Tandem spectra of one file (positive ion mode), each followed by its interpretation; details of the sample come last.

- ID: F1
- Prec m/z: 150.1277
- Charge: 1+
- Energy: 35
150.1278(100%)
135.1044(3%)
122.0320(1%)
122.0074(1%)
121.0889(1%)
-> Composition C10H16N+; not identified further. It comes off at 686 s.
Peaks: 150.1278 C10H16N+ (precursor); 135.1044 C9H13N+•; 121.0889 C8H11N+•

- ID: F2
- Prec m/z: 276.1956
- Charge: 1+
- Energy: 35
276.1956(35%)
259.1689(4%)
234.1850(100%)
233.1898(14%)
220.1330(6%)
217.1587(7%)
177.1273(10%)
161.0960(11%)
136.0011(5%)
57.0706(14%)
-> Composition C17H26NO2+; not identified further. It comes off at 667 s.
Structure candidates for C17H25NO2 [M+H]+, most likely first: 10% CC(C)(C)c1cc(C2CC(=O)N2)cc(C(C)(C)C)c1O (in silico); 3% 3-(3,5-ditert-butyl-2-hydroxyphenyl)prop-2-enamide, CC(C)(C)c1cc(C=CC(N)=O)c(O)c(C(C)(C)C)c1; 87% not listed
Peaks: 276.1956 C17H26NO2+ (precursor); 234.1850 C15H24NO+ (loss of C2H2O); 233.1898 C16H25O+ (loss of HNCO); 220.1330 C13H18NO2+ (loss of C4H8); 217.1587 C15H21O+ (loss of C2H5NO); 177.1273 C12H17O+ (loss of C5H9NO); 161.0960 C11H13O+; 57.0706 C4H9+

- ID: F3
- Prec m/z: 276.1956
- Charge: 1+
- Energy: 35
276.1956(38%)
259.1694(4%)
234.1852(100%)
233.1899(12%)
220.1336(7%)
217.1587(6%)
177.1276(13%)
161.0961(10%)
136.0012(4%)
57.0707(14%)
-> Composition C17H26NO2+; not identified further. It comes off at 645 s.
Structure candidates for C17H25NO2 [M+H]+, most likely first: 10% CC(C)(C)c1cc(C2CC(=O)N2)cc(C(C)(C)C)c1O (in silico); 3% 3-(3,5-ditert-butyl-2-hydroxyphenyl)prop-2-enamide, CC(C)(C)c1cc(C=CC(N)=O)c(O)c(C(C)(C)C)c1; 87% not listed
Peaks: 276.1956 C17H26NO2+ (precursor); 259.1694 C17H23O2+ (loss of NH3); 234.1852 C15H24NO+ (loss of C2H2O); 233.1899 C16H25O+ (loss of HNCO); 220.1336 C13H18NO2+ (loss of C4H8); 217.1587 C15H21O+ (loss of C2H5NO); 177.1276 C12H17O+ (loss of C5H9NO); 161.0961 C11H13O+; 57.0707 C4H9+

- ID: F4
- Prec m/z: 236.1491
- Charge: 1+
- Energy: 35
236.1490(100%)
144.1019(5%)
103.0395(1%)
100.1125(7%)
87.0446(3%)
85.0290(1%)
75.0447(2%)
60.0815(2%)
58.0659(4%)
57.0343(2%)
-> Composition C10H22NO5+; not identified further. It comes off at 634 s.
Structure candidates for C10H21NO5 [M]+, most likely first: 30% C[N+](C)(C)C(CCOCC(O)CO)C(=O)[O-]; 70% not listed
Peaks: 236.1490 C10H22NO5+ (precursor); 144.1019 C7H14NO2+ (loss of C3H8O3); 103.0395 C4H7O3+; 100.1125 C6H14N+; 87.0446 C4H7O2+; 85.0290 C4H5O2+; 75.0447 C3H7O2+; 60.0815 C3H10N+; 58.0659 C3H8N+; 57.0343 C3H5O+

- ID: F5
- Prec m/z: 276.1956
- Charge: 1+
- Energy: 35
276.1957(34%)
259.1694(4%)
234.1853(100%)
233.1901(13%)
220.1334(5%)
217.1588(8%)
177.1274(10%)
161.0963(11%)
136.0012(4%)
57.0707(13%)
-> Composition C17H26NO2+; not identified further. It comes off at 635 s.
Structure candidates for C17H25NO2 [M+H]+, most likely first: 10% CC(C)(C)c1cc(C2CC(=O)N2)cc(C(C)(C)C)c1O (in silico); 3% 3-(3,5-ditert-butyl-2-hydroxyphenyl)prop-2-enamide, CC(C)(C)c1cc(C=CC(N)=O)c(O)c(C(C)(C)C)c1; 87% not listed
Peaks: 276.1957 C17H26NO2+ (precursor); 234.1853 C15H24NO+ (loss of C2H2O); 233.1901 C16H25O+ (loss of HNCO); 220.1334 C13H18NO2+ (loss of C4H8); 217.1588 C15H21O+ (loss of C2H5NO); 177.1274 C12H17O+ (loss of C5H9NO); 161.0963 C11H13O+; 57.0707 C4H9+

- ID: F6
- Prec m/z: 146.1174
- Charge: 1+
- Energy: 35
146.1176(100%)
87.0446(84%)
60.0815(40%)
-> Composition C7H16NO2+; not identified further. It comes off at 630 s.
Structure candidates for C7H16NO2 [M]+, most likely first: 41% Deoxycarnitine, C[N+](C)(C)CCCC(=O)O; 32% Acetylcholine, CC(=O)OCC[N+](C)(C)C; 27% not listed
Peaks: 146.1176 C7H16NO2+ (precursor); 87.0446 C4H7O2+ (loss of C3H9N); 60.0815 C3H10N+ (loss of C4H6O2)

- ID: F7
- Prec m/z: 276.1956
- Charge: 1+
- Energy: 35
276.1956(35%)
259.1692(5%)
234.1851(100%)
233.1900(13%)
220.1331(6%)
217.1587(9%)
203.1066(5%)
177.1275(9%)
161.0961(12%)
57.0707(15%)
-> Composition C17H26NO2+; not identified further. It comes off at 678 s.
Structure candidates for C17H25NO2 [M+H]+, most likely first: 10% CC(C)(C)c1cc(C2CC(=O)N2)cc(C(C)(C)C)c1O (in silico); 3% 3-(3,5-ditert-butyl-2-hydroxyphenyl)prop-2-enamide, CC(C)(C)c1cc(C=CC(N)=O)c(O)c(C(C)(C)C)c1; 87% not listed
Peaks: 276.1956 C17H26NO2+ (precursor); 259.1692 C17H23O2+ (loss of NH3); 234.1851 C15H24NO+ (loss of C2H2O); 233.1900 C16H25O+ (loss of HNCO); 220.1331 C13H18NO2+ (loss of C4H8); 217.1587 C15H21O+ (loss of C2H5NO); 203.1066 C13H15O2+ (loss of C4H11N); 177.1275 C12H17O+ (loss of C5H9NO); 161.0961 C11H13O+; 57.0707 C4H9+

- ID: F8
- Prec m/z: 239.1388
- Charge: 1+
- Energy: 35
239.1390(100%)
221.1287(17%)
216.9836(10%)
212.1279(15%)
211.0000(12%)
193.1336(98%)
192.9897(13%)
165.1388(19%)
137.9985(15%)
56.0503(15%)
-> Composition C12H19N2O3+; not identified further. It comes off at 655 s.
Structure candidates for C12H18N2O3 [M+H]+, most likely first: 4% O=C(O)C1C2CNCC(C2)C2CCCC(=O)N21; 4% 2-amino-6-(2-formyl-5-methylpyrrol-1-yl)hexanoic acid, Cc1ccc(C=O)n1CCCCC(N)C(=O)O (in silico); 3% O=C(O)C1CC2(CN1)CC1(CCCC1)NC2=O; 89% not listed
Peaks: 239.1390 C12H19N2O3+ (precursor); 221.1287 C12H17N2O2+ (loss of H2O); 212.1279 C11H18NO3+ (loss of HCN); 193.1336 C11H17N2O+ (loss of CH2O2); 165.1388 C10H17N2+ (loss of C2H2O3); 56.0503 C3H6N+

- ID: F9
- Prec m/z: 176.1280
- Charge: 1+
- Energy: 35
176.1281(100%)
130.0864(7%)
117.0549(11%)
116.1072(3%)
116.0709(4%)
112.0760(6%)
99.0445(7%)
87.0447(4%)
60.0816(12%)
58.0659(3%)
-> Composition C8H18NO3+; not identified further. It comes off at 639 s.
Structure candidates for C8H18NO3 [M]+, most likely first: 30% (4-carboxy-3-hydroxybutyl)-trimethylazanium, C[N+](C)(C)CCC(O)CC(=O)O; 70% not listed
Peaks: 176.1281 C8H18NO3+ (precursor); 130.0864 C6H12NO2+ (loss of C2H6O); 117.0549 C5H9O3+ (loss of C3H9N); 116.1072 C6H14NO+ (loss of C2H4O2); 116.0709 C5H10NO2+ (loss of C3H8O); 112.0760 C6H10NO+ (loss of C2H8O2); 99.0445 C5H7O2+ (loss of C3H11NO); 87.0447 C4H7O2+ (loss of C4H11NO); 60.0816 C3H10N+; 58.0659 C3H8N+

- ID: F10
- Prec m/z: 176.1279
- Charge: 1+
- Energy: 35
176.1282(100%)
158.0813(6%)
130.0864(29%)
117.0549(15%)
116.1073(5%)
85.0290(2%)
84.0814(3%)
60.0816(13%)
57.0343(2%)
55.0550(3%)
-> Composition C8H18NO3+; not identified further. It comes off at 660 s.
Structure candidates for C8H18NO3 [M]+, most likely first: 30% (4-carboxy-3-hydroxybutyl)-trimethylazanium, C[N+](C)(C)CCC(O)CC(=O)O; 70% not listed
Peaks: 176.1282 C8H18NO3+ (precursor); 130.0864 C6H12NO2+ (loss of C2H6O); 117.0549 C5H9O3+ (loss of C3H9N); 116.1073 C6H14NO+ (loss of C2H4O2); 85.0290 C4H5O2+ (loss of C4H13NO); 84.0814 C5H10N+ (loss of C3H8O3); 60.0816 C3H10N+; 57.0343 C3H5O+; 55.0550 C4H7+

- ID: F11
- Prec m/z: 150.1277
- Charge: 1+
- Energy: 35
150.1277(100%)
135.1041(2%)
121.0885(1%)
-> Composition C10H16N+; not identified further. It comes off at 673 s.
Peaks: 150.1277 C10H16N+ (precursor); 135.1041 C9H13N+•; 121.0885 C8H11N+•

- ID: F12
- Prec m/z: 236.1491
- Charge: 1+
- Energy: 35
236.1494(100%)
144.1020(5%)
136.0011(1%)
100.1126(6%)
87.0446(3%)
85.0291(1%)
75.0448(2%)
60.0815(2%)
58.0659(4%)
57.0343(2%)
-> Composition C10H22NO5+; not identified further. It comes off at 646 s.
Structure candidates for C10H21NO5 [M]+, most likely first: 30% C[N+](C)(C)C(CCOCC(O)CO)C(=O)[O-]; 70% not listed
Peaks: 236.1494 C10H22NO5+ (precursor); 144.1020 C7H14NO2+ (loss of C3H8O3); 100.1126 C6H14N+; 87.0446 C4H7O2+; 85.0291 C4H5O2+; 75.0448 C3H7O2+; 60.0815 C3H10N+; 58.0659 C3H8N+; 57.0343 C3H5O+

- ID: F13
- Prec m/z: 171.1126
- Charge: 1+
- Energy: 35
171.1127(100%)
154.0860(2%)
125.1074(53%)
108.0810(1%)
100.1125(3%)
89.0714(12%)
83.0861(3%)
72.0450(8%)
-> C8H15N2O2+; most likely C8H14N2O2 as [M+H]+. No structure assigned. Class: Carboxylic acids and derivatives. It comes off at 671 s.
Peaks: 171.1127 C8H15N2O2+ (precursor); 125.1074 C7H13N2+ (loss of CH2O2); 100.1125 C6H14N+ (loss of C2HNO2); 89.0714 C3H9N2O+ (loss of C5H6O); 83.0861 C6H11+ (loss of C2H4N2O2); 72.0450 C3H6NO+ (loss of C5H9NO)

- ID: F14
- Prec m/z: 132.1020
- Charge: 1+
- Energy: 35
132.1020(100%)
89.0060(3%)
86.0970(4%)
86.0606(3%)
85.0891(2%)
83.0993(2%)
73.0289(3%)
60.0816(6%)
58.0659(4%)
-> Composition C6H14NO2+; not identified further. It comes off at 640 s.
Structure candidates for C6H14NO2 [M]+, most likely first: 30% (2-hydroxy-3-oxopropyl)-trimethylazanium, C[N+](C)(C)CC(O)C=O; 3% [(2S)-1-hydroxy-3-oxopropan-2-yl]-trimethylazanium, C[N+](C)(C)C(C=O)CO; 3% CC(OC=O)[N+](C)(C)C (in silico); 64% not listed
Peaks: 132.1020 C6H14NO2+ (precursor); 86.0970 C5H12N+ (loss of CH2O2); 86.0606 C4H8NO+ (loss of C2H6O); 73.0289 C3H5O2+ (loss of C3H9N); 60.0816 C3H10N+ (loss of C3H4O2); 58.0659 C3H8N+ (loss of C3H6O2)

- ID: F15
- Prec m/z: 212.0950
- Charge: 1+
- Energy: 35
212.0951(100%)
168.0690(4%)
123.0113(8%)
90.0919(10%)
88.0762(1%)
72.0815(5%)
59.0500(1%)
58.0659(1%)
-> Composition C7H18NO4S+; not identified further. Class: Organic sulfonic acids and derivatives. It comes off at 649 s.
Peaks: 212.0951 C7H18NO4S+ (precursor); 168.0690 C5H14NO3S+ (loss of C2H4O); 123.0113 C3H7O3S+ (loss of C4H11NO); 90.0919 C4H12NO+; 88.0762 C4H10NO+; 72.0815 C4H10N+; 59.0500 C3H7O+; 58.0659 C3H8N+

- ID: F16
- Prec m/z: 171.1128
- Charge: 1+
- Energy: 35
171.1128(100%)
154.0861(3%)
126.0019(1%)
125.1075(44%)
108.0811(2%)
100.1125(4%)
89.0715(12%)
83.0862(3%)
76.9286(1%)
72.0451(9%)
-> Composition C8H15N2O2+; not identified further. It comes off at 647 s.
Peaks: 171.1128 C8H15N2O2+ (precursor); 154.0861 C8H12NO2+ (loss of NH3); 125.1075 C7H13N2+ (loss of CH2O2); 108.0811 C7H10N+ (loss of CH5NO2); 100.1125 C6H14N+ (loss of C2HNO2); 89.0715 C3H9N2O+ (loss of C5H6O); 83.0862 C6H11+ (loss of C2H4N2O2); 72.0451 C3H6NO+ (loss of C5H9NO)

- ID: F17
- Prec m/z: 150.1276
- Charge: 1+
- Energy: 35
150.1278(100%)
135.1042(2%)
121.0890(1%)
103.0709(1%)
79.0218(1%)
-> Composition C10H16N+; not identified further. It comes off at 639 s.
Peaks: 150.1278 C10H16N+ (precursor); 135.1042 C9H13N+•; 121.0890 C8H11N+•

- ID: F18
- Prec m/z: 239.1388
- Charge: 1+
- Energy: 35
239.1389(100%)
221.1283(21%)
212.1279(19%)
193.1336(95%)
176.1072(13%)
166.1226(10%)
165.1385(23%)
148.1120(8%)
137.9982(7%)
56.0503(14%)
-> Composition C12H19N2O3+; not identified further. It comes off at 644 s.
Peaks: 239.1389 C12H19N2O3+ (precursor); 221.1283 C12H17N2O2+ (loss of H2O); 212.1279 C11H18NO3+ (loss of HCN); 193.1336 C11H17N2O+ (loss of CH2O2); 176.1072 C11H14NO+ (loss of CH5NO2); 166.1226 C10H16NO+ (loss of C2H3NO2); 165.1385 C10H17N2+ (loss of C2H2O3); 148.1120 C10H14N+ (loss of C2H5NO3); 56.0503 C3H6N+

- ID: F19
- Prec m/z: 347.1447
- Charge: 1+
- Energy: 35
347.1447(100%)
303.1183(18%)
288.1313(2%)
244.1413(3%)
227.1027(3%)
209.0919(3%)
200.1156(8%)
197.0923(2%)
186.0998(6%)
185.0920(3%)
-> [M+H]+ of Porphyra-334 (C14H22N2O8); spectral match. C1C(NC(C(=O)O)C(C)O)=C(OC)C(=NCC(=O)O)CC1(O)CO Regioisomers cannot be ruled out by MS2. It comes off at 643 s.
Peaks: 347.1447 C14H23N2O8+ (precursor); 227.1027 C10H15N2O4+; 209.0919 C10H13N2O3+; 197.0923 C9H13N2O3+; 185.0920 C8H13N2O3+

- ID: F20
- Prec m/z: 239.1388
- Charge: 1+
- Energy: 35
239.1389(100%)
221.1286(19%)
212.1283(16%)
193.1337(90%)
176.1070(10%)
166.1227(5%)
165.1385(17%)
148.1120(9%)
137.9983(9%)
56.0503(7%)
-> Composition C12H19N2O3+; not identified further. Class: Carboxylic acids and derivatives. It comes off at 631 s.
Structure candidates for C12H18N2O3 [M+H]+, most likely first: 4% O=C(O)C1C2CNCC(C2)C2CCCC(=O)N21; 4% 2-amino-6-(2-formyl-5-methylpyrrol-1-yl)hexanoic acid, Cc1ccc(C=O)n1CCCCC(N)C(=O)O (in silico); 3% O=C(O)C1CC2(CN1)CC1(CCCC1)NC2=O; 89% not listed
Peaks: 239.1389 C12H19N2O3+ (precursor); 221.1286 C12H17N2O2+ (loss of H2O); 212.1283 C11H18NO3+ (loss of HCN); 193.1337 C11H17N2O+ (loss of CH2O2); 176.1070 C11H14NO+ (loss of CH5NO2); 166.1227 C10H16NO+ (loss of C2H3NO2); 165.1385 C10H17N2+ (loss of C2H2O3); 148.1120 C10H14N+ (loss of C2H5NO3); 56.0503 C3H6N+

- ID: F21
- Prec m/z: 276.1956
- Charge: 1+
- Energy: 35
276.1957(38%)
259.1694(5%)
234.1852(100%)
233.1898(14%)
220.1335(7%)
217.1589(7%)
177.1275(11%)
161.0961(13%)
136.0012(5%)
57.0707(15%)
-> Composition C17H26NO2+; not identified further. It comes off at 657 s.
Structure candidates for C17H25NO2 [M+H]+, most likely first: 10% CC(C)(C)c1cc(C2CC(=O)N2)cc(C(C)(C)C)c1O (in silico); 3% 3-(3,5-ditert-butyl-2-hydroxyphenyl)prop-2-enamide, CC(C)(C)c1cc(C=CC(N)=O)c(O)c(C(C)(C)C)c1; 87% not listed
Peaks: 276.1957 C17H26NO2+ (precursor); 259.1694 C17H23O2+ (loss of NH3); 234.1852 C15H24NO+ (loss of C2H2O); 233.1898 C16H25O+ (loss of HNCO); 220.1335 C13H18NO2+ (loss of C4H8); 217.1589 C15H21O+ (loss of C2H5NO); 177.1275 C12H17O+ (loss of C5H9NO); 161.0961 C11H13O+; 57.0707 C4H9+

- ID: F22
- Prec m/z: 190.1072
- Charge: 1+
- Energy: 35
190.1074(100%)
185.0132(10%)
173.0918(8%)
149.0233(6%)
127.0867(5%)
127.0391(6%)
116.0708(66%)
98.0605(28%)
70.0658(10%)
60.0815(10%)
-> Composition C8H16NO4+; not identified further. Class: Carboxylic acids and derivatives. It comes off at 675 s.
Peaks: 190.1074 C8H16NO4+ (precursor); 127.0391 C6H7O3+ (loss of C2H9NO); 116.0708 C5H10NO2+ (loss of C3H6O2); 98.0605 C5H8NO+ (loss of C3H8O3); 70.0658 C4H8N+; 60.0815 C3H10N+

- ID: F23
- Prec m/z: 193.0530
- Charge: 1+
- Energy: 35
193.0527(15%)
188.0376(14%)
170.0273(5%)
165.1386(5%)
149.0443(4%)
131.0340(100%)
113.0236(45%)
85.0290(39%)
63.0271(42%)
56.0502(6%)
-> Composition C7H13O4S+; not identified further. It comes off at 688 s.
Peaks: 193.0527 C7H13O4S+ (precursor); 131.0340 C5H7O4+ (loss of C2H6S); 113.0236 C5H5O3+ (loss of C2H8OS); 85.0290 C4H5O2+; 63.0271 C2H7S+

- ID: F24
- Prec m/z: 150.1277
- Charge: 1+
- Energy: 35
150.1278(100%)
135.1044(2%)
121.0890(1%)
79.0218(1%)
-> Composition C10H16N+; not identified further. It comes off at 627 s.
Peaks: 150.1278 C10H16N+ (precursor); 135.1044 C9H13N+•; 121.0890 C8H11N+•

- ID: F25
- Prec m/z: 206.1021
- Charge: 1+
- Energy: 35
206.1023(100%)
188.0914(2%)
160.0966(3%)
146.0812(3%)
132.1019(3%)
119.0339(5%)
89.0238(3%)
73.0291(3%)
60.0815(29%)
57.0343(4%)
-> Composition C8H16NO5+; not identified further. It comes off at 671 s.
Peaks: 206.1023 C8H16NO5+ (precursor); 188.0914 C8H14NO4+ (loss of H2O); 160.0966 C7H14NO3+ (loss of CH2O2); 146.0812 C6H12NO3+ (loss of C2H4O2); 132.1019 C6H14NO2+ (loss of C2H2O3); 119.0339 C4H7O4+ (loss of C4H9NO); 89.0238 C3H5O3+; 73.0291 C3H5O2+; 60.0815 C3H10N+; 57.0343 C3H5O+

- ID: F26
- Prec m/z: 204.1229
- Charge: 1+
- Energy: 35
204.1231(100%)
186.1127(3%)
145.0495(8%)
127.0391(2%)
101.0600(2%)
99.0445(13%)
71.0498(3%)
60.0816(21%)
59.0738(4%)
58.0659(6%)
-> Composition C9H18NO4+; not identified further. It comes off at 630 s.
Peaks: 204.1231 C9H18NO4+ (precursor); 186.1127 C9H16NO3+ (loss of H2O); 145.0495 C6H9O4+ (loss of C3H9N); 127.0391 C6H7O3+ (loss of C3H11NO); 101.0600 C5H9O2+; 99.0445 C5H7O2+; 71.0498 C4H7O+; 60.0816 C3H10N+; 58.0659 C3H8N+

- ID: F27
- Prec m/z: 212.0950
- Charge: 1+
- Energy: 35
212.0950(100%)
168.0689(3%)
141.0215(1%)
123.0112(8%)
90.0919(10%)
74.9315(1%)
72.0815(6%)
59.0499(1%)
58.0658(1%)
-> Composition C7H18NO4S+; not identified further. Class: Organic sulfonic acids and derivatives. It comes off at 663 s.
Peaks: 212.0950 C7H18NO4S+ (precursor); 168.0689 C5H14NO3S+ (loss of C2H4O); 141.0215 C3H9O4S+ (loss of C4H9N); 123.0112 C3H7O3S+ (loss of C4H11NO); 90.0919 C4H12NO+; 72.0815 C4H10N+; 59.0499 C3H7O+; 58.0658 C3H8N+

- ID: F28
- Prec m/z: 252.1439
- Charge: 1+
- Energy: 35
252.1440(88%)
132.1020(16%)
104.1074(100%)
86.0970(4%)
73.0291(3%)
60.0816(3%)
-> Best ion formula, uncertain: C10H22NO6+. It comes off at 646 s.
Peaks: 252.1440 C10H22NO6+ (precursor); 132.1020 C6H14NO2+; 104.1074 C5H14NO+

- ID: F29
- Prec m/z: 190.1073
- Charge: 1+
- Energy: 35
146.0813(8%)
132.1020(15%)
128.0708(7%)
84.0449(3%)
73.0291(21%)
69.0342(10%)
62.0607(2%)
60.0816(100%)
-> Composition C8H16NO4+; not identified further. It comes off at 664 s.
Peaks: 146.0813 C6H12NO3+ (loss of C2H4O); 132.1020 C6H14NO2+ (loss of C2H2O2); 128.0708 C6H10NO2+ (loss of C2H6O2); 73.0291 C3H5O2+; 69.0342 C4H5O+; 60.0816 C3H10N+

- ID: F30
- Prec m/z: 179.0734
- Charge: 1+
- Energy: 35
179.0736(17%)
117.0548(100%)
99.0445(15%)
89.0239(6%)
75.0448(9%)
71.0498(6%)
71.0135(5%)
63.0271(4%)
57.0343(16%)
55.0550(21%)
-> [M+H]+ of C7H14O3S; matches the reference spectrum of C(C(=O)[O-])C(O)CC[S+](C)C. A positional isomer or stereoisomer could give the same spectrum. Class: Hydroxy acids and derivatives. It comes off at 682 s.
Peaks: 179.0736 C7H15O3S+ (precursor); 117.0548 C5H9O3+ (loss of C2H6S); 99.0445 C5H7O2+ (loss of C2H8OS); 89.0239 C3H5O3+ (loss of C4H10S); 75.0448 C3H7O2+; 71.0498 C4H7O+; 71.0135 C3H3O2+; 63.0271 C2H7S+; 57.0343 C3H5O+; 55.0550 C4H7+

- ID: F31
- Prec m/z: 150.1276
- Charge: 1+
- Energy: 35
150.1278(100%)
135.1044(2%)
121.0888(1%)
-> Composition C10H16N+; not identified further. It comes off at 661 s.
Peaks: 150.1278 C10H16N+ (precursor); 135.1044 C9H13N+•; 121.0888 C8H11N+•

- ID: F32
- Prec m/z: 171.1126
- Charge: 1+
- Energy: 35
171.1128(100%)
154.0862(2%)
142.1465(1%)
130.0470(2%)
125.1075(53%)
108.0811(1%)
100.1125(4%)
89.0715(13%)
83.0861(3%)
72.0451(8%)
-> C8H15N2O2+; most likely C8H14N2O2 as [M+H]+. No structure assigned. Class: Carboxylic acids and derivatives. It comes off at 684 s.
Peaks: 171.1128 C8H15N2O2+ (precursor); 154.0862 C8H12NO2+ (loss of NH3); 125.1075 C7H13N2+ (loss of CH2O2); 100.1125 C6H14N+ (loss of C2HNO2); 89.0715 C3H9N2O+ (loss of C5H6O); 83.0861 C6H11+ (loss of C2H4N2O2); 72.0451 C3H6NO+ (loss of C5H9NO)

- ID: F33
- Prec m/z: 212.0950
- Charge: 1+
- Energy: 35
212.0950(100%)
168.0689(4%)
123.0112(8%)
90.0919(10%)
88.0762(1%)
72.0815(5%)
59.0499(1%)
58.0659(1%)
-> Composition C7H18NO4S+; not identified further. Class: Organic sulfonic acids and derivatives. It comes off at 629 s.
Peaks: 212.0950 C7H18NO4S+ (precursor); 168.0689 C5H14NO3S+ (loss of C2H4O); 123.0112 C3H7O3S+ (loss of C4H11NO); 90.0919 C4H12NO+; 88.0762 C4H10NO+; 72.0815 C4H10N+; 59.0499 C3H7O+; 58.0659 C3H8N+

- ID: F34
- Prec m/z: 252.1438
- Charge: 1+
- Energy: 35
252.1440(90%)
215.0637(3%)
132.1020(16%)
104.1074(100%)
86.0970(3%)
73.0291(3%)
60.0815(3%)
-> Best ion formula, uncertain: C10H22NO6+. It comes off at 679 s.
Peaks: 252.1440 C10H22NO6+ (precursor); 132.1020 C6H14NO2+; 104.1074 C5H14NO+

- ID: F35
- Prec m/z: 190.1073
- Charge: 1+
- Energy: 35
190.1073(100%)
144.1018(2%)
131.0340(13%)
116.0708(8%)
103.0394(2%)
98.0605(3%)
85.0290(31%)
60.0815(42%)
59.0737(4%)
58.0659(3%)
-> Composition C8H16NO4+; not identified further. It comes off at 647 s.
Peaks: 190.1073 C8H16NO4+ (precursor); 144.1018 C7H14NO2+ (loss of CH2O2); 131.0340 C5H7O4+ (loss of C3H9N); 116.0708 C5H10NO2+ (loss of C3H6O2); 103.0394 C4H7O3+ (loss of C4H9NO); 98.0605 C5H8NO+ (loss of C3H8O3); 85.0290 C4H5O2+; 60.0815 C3H10N+; 58.0659 C3H8N+

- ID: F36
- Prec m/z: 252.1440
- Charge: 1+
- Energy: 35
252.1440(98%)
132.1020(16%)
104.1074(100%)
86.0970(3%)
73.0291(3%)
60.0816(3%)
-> Best ion formula, uncertain: C10H22NO6+. It comes off at 658 s.
Peaks: 252.1440 C10H22NO6+ (precursor); 132.1020 C6H14NO2+; 104.1074 C5H14NO+

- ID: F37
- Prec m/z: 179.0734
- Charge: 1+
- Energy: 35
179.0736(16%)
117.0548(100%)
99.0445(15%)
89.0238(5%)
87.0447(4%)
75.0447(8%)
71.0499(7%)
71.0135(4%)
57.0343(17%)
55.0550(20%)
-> Level 2: C7H14O3S | [M+H]+ | C[S+](C)CCC(O)CC(=O)[O-]. It comes off at 660 s.
Peaks: 179.0736 C7H15O3S+ (precursor); 117.0548 C5H9O3+ (loss of C2H6S); 99.0445 C5H7O2+ (loss of C2H8OS); 89.0238 C3H5O3+ (loss of C4H10S); 87.0447 C4H7O2+ (loss of C3H8OS); 75.0447 C3H7O2+; 71.0499 C4H7O+; 71.0135 C3H3O2+; 57.0343 C3H5O+; 55.0550 C4H7+

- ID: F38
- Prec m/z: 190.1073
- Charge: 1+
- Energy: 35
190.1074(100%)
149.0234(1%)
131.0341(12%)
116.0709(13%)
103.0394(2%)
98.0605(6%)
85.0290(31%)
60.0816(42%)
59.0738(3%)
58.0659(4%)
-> Composition C8H16NO4+; not identified further. It comes off at 636 s.
Peaks: 190.1074 C8H16NO4+ (precursor); 131.0341 C5H7O4+ (loss of C3H9N); 116.0709 C5H10NO2+ (loss of C3H6O2); 98.0605 C5H8NO+ (loss of C3H8O3); 85.0290 C4H5O2+; 60.0816 C3H10N+; 58.0659 C3H8N+

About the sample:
Acquired on: Q Exactive
Method: HILIC positive mode DDA
Setting: Puget Sound seawater, 8 m depth, summer
Time: 0 hours
Latitude and longitude as deposited: 48.15 N, 123.01 W
Dose: 90 nM
Material: marine particulate matter on filter
Treatment: 13C7,15N-labelled homarine
Data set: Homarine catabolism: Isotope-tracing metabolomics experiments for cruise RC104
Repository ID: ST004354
